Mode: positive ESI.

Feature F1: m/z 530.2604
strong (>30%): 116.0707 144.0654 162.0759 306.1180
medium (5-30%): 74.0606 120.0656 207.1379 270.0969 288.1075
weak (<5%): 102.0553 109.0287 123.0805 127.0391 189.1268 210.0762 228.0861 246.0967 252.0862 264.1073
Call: Formula only (level 4): ion C25H40NO11+; adduct uncertain. Retention time: 4.2 min.
Peaks: 306.1180: C12H20NO8+ | 288.1075: C12H18NO7+ | 270.0969: C12H16NO6+ | 246.0967: C10H16NO6+ | 228.0861: C10H14NO5+ | 207.1379: C13H19O2+ | 162.0759: C6H12NO4+ | 144.0654: C6H10NO3+ | 120.0656: C4H10NO3+ | 116.0707: C5H10NO2+ | 109.0287: C6H5O2+ | 74.0606: C3H8NO+

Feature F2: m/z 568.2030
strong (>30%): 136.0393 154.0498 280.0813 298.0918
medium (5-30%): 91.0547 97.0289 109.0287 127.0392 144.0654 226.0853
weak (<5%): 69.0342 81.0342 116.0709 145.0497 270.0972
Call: The ion is C26H34NO13+. Estimated probability 1.00. Retention time: 4.2 min.
Peaks: 298.0918: C13H16NO7+ | 280.0813: C13H14NO6+ | 154.0498: C7H8NO3+ | 144.0654: C6H10NO3+ | 136.0393: C7H6NO2+ | 109.0287: C6H5O2+ | 97.0289: C5H5O2+ | 91.0547: C7H7+

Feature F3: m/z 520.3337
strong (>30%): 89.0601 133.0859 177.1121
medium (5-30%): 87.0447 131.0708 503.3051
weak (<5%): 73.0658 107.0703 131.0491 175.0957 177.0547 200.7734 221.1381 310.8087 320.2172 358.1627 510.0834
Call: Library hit: undecaethylene glycol; C22H46O12; [M+NH4]+; OCCOCCOCCOCCOCCOCCOCCOCCOCCOCCOCCO. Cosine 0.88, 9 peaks. Retention time: 4.1 min.
Peaks: 503.3051: C22H47O12+ (loss of NH3) | 221.1381: C10H21O5+ | 177.1121: C8H17O4+ | 133.0859: C6H13O3+ | 131.0708: C6H11O3+ | 89.0601: C4H9O2+ | 87.0447: C4H7O2+ | 73.0658: C4H9O+

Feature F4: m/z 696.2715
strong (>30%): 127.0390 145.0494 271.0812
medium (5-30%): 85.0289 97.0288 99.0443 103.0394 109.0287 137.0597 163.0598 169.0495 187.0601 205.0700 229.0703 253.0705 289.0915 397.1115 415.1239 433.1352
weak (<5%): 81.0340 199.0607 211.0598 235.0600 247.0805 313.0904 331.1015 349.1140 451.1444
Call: Ion C29H46NO18+, likely [M+NH4]+ of C29H42O18; structure open. Estimated probability 0.96. Retention time: 4.3 min.
Peaks: 433.1352: C18H25O12+ | 415.1239: C18H23O11+ | 397.1115: C18H21O10+ | 289.0915: C12H17O8+ | 271.0812: C12H15O7+ | 253.0705: C12H13O6+ | 229.0703: C10H13O6+ | 205.0700: C8H13O6+ | 187.0601: C8H11O5+ | 169.0495: C8H9O4+ | 163.0598: C6H11O5+ | 145.0494: C6H9O4+ | 137.0597: C8H9O2+ | 109.0287: C6H5O2+ | 103.0394: C4H7O3+ | 99.0443: C5H7O2+ | 97.0288: C5H5O2+ | 85.0289: C4H5O2+

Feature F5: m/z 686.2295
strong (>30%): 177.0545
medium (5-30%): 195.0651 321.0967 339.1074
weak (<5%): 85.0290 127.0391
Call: Ion C30H40NO17+, likely [M+NH4]+ of C30H36O17; structure open. Estimated probability 0.92. Retention time: 4.6 min.
Peaks: 339.1074: C16H19O8+ | 321.0967: C16H17O7+ | 195.0651: C10H11O4+ | 177.0545: C10H9O3+

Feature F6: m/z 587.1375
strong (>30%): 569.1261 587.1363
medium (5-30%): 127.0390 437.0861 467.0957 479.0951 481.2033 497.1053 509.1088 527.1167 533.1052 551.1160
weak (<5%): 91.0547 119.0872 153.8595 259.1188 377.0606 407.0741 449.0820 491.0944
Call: [M+Na]+ of C26H28O14. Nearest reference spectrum Schaftoside, O=c1cc(-c2ccc(O)cc2)oc2c(C3OCC(O)C(O)C3O)c(O)c(C3OC(CO)C(O)C(O)C3O)c(O)c12; the fit is partial, so an isomer is as likely. The isomer Isoschaftoside (O=c1cc(-c2ccc(O)cc2)oc2c(C3OC(CO)C(O)C(O)C3O)c(O)c(C3OCC(O)C(O)C3O)c(O)c12) fits about as well. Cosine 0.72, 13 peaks. Retention time: 4.1 min.
Peaks: 587.1363: C26H28NaO14+ precursor | 569.1261: C26H26NaO13+ (loss of H2O) | 527.1167: C24H24NaO12+ (loss of C2H4O2) | 497.1053: C23H22NaO11+ (loss of C3H6O3) | 479.0951: C23H20NaO10+ | 407.0741: C20H16NaO8+

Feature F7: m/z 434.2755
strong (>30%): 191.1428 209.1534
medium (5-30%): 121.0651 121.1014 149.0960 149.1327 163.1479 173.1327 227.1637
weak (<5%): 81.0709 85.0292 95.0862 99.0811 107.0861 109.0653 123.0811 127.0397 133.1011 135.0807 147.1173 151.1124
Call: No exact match. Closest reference: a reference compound, CC(=O)CCC1=C(C)C(OC2OC(CO)C(O)C(O)C2O)C(O)CC1(C)C ([M+NH4]+ 406.2435), shifted by +28.0313 (+C2H4). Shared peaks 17, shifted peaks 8. Formula C21H36O8, [M+NH4]+. The formula is firmer than the structure. Retention time: 4.1 min.
Peaks: 227.1637: C13H23O3+ | 209.1534: C13H21O2+ | 191.1428: C13H19O+ | 173.1327: C13H17+ | 163.1479: C12H19+ | 151.1124: C10H15O+ | 149.1327: C11H17+ | 149.0960: C10H13O+ | 147.1173: C11H15+ | 135.0807: C9H11O+ | 133.1011: C10H13+ | 123.0811: C8H11O+ | 121.1014: C9H13+ | 109.0653: C7H9O+ | 107.0861: C8H11+ | 99.0811: C6H11O+ | 95.0862: C7H11+ | 85.0292: C4H5O2+ | 81.0709: C6H9+

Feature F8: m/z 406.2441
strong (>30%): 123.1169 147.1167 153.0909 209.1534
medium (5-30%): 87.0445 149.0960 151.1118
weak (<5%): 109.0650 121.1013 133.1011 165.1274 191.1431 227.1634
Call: Ion C19H36NO8+, likely [M+NH4]+ of C19H32O8; structure open. Estimated probability 0.99. Retention time: 4.3 min.
Peaks: 209.1534: C13H21O2+ | 191.1431: C13H19O+ | 153.0909: C9H13O2+ | 151.1118: C10H15O+ | 149.0960: C10H13O+ | 147.1167: C11H15+ | 123.1169: C9H15+ | 87.0445: C4H7O2+

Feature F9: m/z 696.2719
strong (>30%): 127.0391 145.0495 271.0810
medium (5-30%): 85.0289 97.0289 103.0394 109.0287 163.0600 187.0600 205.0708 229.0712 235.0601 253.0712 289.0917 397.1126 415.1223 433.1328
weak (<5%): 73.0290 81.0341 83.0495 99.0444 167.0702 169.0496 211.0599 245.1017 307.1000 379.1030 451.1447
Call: Ion C29H46NO18+, likely [M+NH4]+ of C29H42O18; structure open. Estimated probability 0.96. Retention time: 4.6 min.
Peaks: 451.1447: C18H27O13+ | 433.1328: C18H25O12+ | 415.1223: C18H23O11+ | 397.1126: C18H21O10+ | 289.0917: C12H17O8+ | 271.0810: C12H15O7+ | 253.0712: C12H13O6+ | 235.0601: C12H11O5+ | 229.0712: C10H13O6+ | 205.0708: C8H13O6+ | 187.0600: C8H11O5+ | 163.0600: C6H11O5+ | 145.0495: C6H9O4+ | 109.0287: C6H5O2+ | 103.0394: C4H7O3+ | 99.0444: C5H7O2+ | 97.0289: C5H5O2+ | 85.0289: C4H5O2+ | 81.0341: C5H5O+

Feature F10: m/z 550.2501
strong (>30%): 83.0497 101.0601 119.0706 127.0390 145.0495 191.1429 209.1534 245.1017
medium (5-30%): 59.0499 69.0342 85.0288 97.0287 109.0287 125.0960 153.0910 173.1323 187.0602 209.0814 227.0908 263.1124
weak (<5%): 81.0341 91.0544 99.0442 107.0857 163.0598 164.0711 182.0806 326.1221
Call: Ion C24H40NO13+, likely [M+NH4]+ of C24H36O13; structure open. Estimated probability 0.98. Retention time: 4.4 min.
Peaks: 263.1124: C11H19O7+ | 245.1017: C11H17O6+ | 227.0908: C11H15O5+ | 209.1534: C13H21O2+ | 209.0814: C11H13O4+ | 191.1429: C13H19O+ | 187.0602: C8H11O5+ | 173.1323: C13H17+ | 163.0598: C6H11O5+ | 153.0910: C9H13O2+ | 145.0495: C6H9O4+ | 125.0960: C8H13O+ | 119.0706: C5H11O3+ | 109.0287: C6H5O2+ | 107.0857: C8H11+ | 101.0601: C5H9O2+ | 97.0287: C5H5O2+ | 85.0288: C4H5O2+ | 83.0497: C5H7O+ | 69.0342: C4H5O+ | 59.0499: C3H7O+

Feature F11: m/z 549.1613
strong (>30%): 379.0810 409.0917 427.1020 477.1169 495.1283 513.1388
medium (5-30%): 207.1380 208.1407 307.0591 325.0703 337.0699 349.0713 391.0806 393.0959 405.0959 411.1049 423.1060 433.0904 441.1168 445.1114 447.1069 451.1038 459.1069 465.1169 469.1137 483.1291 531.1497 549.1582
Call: Ion C26H29O13+, likely [M+H]+ of C26H28O13; structure open. Estimated probability 0.98. Retention time: 4.5 min.
Peaks: 549.1582: C26H29O13+ precursor | 531.1497: C26H27O12+ (loss of H2O) | 513.1388: C26H25O11+ (loss of 2 H2O) | 495.1283: C26H23O10+ (loss of 3 H2O) | 483.1291: C25H23O10+ (loss of CH6O3) | 477.1169: C26H21O9+ (loss of H8O4) | 469.1137: C24H21O10+ (loss of C2H8O3) | 465.1169: C25H21O9+ (loss of CH8O4) | 459.1069: C26H19O8+ (loss of H10O5) | 451.1038: C24H19O9+ (loss of C2H10O4) | 447.1069: C25H19O8+ | 445.1114: C22H21O10+ | 441.1168: C23H21O9+ | 433.0904: C24H17O8+ | 427.1020: C22H19O9+ | 423.1060: C23H19O8+ | 405.0959: C23H17O7+ | 337.0699: C19H13O6+ | 325.0703: C18H13O6+ | 307.0591: C18H11O5+ | 207.1380: C13H19O2+

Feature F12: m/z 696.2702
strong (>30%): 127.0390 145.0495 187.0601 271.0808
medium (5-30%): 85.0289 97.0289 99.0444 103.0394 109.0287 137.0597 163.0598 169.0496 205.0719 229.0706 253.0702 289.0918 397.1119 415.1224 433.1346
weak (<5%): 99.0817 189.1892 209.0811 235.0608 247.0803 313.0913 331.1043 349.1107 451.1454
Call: Ion C29H46NO18+, likely [M+NH4]+ of C29H42O18; structure open. Estimated probability 0.96. Retention time: 4.4 min.
Peaks: 451.1454: C18H27O13+ | 433.1346: C18H25O12+ | 415.1224: C18H23O11+ | 397.1119: C18H21O10+ | 289.0918: C12H17O8+ | 271.0808: C12H15O7+ | 253.0702: C12H13O6+ | 235.0608: C12H11O5+ | 229.0706: C10H13O6+ | 205.0719: C8H13O6+ | 187.0601: C8H11O5+ | 169.0496: C8H9O4+ | 163.0598: C6H11O5+ | 145.0495: C6H9O4+ | 137.0597: C8H9O2+ | 109.0287: C6H5O2+ | 103.0394: C4H7O3+ | 99.0444: C5H7O2+ | 97.0289: C5H5O2+ | 85.0289: C4H5O2+

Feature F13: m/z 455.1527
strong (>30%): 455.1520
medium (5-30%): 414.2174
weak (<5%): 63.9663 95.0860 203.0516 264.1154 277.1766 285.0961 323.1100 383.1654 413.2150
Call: Not annotated. Retention time: 4.1 min.

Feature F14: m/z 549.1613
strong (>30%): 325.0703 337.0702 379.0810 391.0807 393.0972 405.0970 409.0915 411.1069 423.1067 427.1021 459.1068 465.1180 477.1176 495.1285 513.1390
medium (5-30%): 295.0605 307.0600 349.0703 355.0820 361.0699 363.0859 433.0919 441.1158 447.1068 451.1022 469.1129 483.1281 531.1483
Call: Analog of Isoschaftoside (O=c1cc(-c2ccc(O)cc2)oc2c(C3OC(CO)C(O)C(O)C3O)c(O)c(C3OCC(O)C(O)C3O)c(O)c12); mass difference -15.9949, -O. 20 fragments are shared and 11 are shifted. Formula C26H28O13, [M+H]+. Treat the relationship as a lead only. Retention time: 4.5 min.
Peaks: 513.1390: C26H25O11+ (loss of 2 H2O) | 495.1285: C26H23O10+ (loss of 3 H2O) | 483.1281: C25H23O10+ (loss of CH6O3) | 477.1176: C26H21O9+ (loss of H8O4) | 465.1180: C25H21O9+ (loss of CH8O4) | 459.1068: C26H19O8+ (loss of H10O5) | 451.1022: C24H19O9+ (loss of C2H10O4) | 447.1068: C25H19O8+ | 433.0919: C24H17O8+ | 427.1021: C22H19O9+ | 423.1067: C23H19O8+ | 411.1069: C22H19O8+ | 405.0970: C23H17O7+ | 355.0820: C19H15O7+ | 337.0702: C19H13O6+ | 325.0703: C18H13O6+ | 307.0600: C18H11O5+ | 295.0605: C17H11O5+

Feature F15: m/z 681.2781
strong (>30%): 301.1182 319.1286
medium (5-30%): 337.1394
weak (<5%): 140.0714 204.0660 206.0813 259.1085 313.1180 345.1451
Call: Not annotated. Retention time: 4.5 min.

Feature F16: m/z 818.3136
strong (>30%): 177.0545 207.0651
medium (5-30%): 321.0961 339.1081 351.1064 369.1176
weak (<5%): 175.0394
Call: No annotation. Retention time: 4.3 min.

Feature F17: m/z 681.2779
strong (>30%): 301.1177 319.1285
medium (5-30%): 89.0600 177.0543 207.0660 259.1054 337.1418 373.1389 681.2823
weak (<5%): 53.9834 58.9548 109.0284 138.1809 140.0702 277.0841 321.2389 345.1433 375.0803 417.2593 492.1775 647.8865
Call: No annotation. Retention time: 4.5 min.

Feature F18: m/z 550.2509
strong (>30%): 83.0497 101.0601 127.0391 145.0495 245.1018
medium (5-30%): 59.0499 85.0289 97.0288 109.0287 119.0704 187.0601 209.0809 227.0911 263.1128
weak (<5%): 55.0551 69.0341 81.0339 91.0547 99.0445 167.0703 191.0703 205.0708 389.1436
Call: Ion C24H40NO13+, likely [M+NH4]+ of C24H36O13; structure open. Estimated probability 0.99. Retention time: 4.4 min.
Peaks: 263.1128: C11H19O7+ | 245.1018: C11H17O6+ | 227.0911: C11H15O5+ | 209.0809: C11H13O4+ | 187.0601: C8H11O5+ | 145.0495: C6H9O4+ | 119.0704: C5H11O3+ | 109.0287: C6H5O2+ | 101.0601: C5H9O2+ | 97.0288: C5H5O2+ | 85.0289: C4H5O2+ | 83.0497: C5H7O+ | 59.0499: C3H7O+

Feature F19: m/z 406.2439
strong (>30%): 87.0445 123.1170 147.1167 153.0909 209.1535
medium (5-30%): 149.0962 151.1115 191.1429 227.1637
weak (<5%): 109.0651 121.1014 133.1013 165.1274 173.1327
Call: Ion C19H36NO8+, likely [M+NH4]+ of C19H32O8; structure open. Estimated probability 0.99. Retention time: 4.3 min.
Peaks: 227.1637: C13H23O3+ | 209.1535: C13H21O2+ | 191.1429: C13H19O+ | 165.1274: C11H17O+ | 153.0909: C9H13O2+ | 151.1115: C10H15O+ | 149.0962: C10H13O+ | 147.1167: C11H15+ | 123.1170: C9H15+ | 87.0445: C4H7O2+

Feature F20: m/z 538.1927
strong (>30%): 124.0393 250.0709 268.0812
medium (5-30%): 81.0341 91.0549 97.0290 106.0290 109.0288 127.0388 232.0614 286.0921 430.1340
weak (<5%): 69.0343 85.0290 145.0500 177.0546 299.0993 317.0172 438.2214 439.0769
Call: Ion C25H32NO12+, likely [M+H]+ of C25H31NO12; structure open. Likely class: Organooxygen compounds. Estimated probability 0.99. Retention time: 4.3 min.
Peaks: 430.1340: C18H24NO11+ | 286.0921: C12H16NO7+ | 268.0812: C12H14NO6+ | 250.0709: C12H12NO5+ | 232.0614: C12H10NO4+ | 124.0393: C6H6NO2+ | 109.0288: C6H5O2+ | 106.0290: C6H4NO+ | 97.0290: C5H5O2+ | 91.0549: C7H7+ | 81.0341: C5H5O+
Ranked candidates for C25H31NO12 [M+H]+: O=C(OCC1OC(OCC2OC(OCc3ccccc3)C(O)C(O)C2O)C(O)C(O)C1O)c1cccnc1 (in silico), p=0.18 | other, p=0.82

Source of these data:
Organism: Chamaedorea metallica
Mass spectrometer: Orbitrap Fusion
This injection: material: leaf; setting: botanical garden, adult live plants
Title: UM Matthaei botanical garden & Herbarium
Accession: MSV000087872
